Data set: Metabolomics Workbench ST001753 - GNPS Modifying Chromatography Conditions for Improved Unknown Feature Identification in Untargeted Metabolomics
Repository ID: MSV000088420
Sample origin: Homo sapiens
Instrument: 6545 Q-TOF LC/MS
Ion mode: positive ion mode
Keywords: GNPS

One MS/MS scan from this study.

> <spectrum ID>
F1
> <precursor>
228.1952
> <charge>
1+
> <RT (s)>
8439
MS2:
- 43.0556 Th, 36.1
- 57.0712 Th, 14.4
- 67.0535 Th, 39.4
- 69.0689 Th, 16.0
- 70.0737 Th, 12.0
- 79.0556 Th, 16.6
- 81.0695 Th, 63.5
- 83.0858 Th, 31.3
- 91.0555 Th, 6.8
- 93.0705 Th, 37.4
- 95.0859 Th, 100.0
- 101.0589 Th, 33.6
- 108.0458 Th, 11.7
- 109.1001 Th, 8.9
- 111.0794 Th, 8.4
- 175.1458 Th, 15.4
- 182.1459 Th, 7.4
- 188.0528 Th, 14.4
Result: The ion is C13H26NO2+.
Peaks:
  67.0535 C5H7+ (loss of C8H19NO2)
  69.0689 C5H9+ (loss of C8H17NO2)
  81.0695 C6H9+ (loss of C7H17NO2)
  83.0858 C6H11+ (loss of C7H15NO2)
  93.0705 C7H9+ (loss of C6H17NO2)
  95.0859 C7H11+ (loss of C6H15NO2)
  101.0589 C5H9O2+ (loss of C8H17N)
  109.1001 C8H13+ (loss of C5H13NO2)
  111.0794 C7H11O+ (loss of C6H15NO)
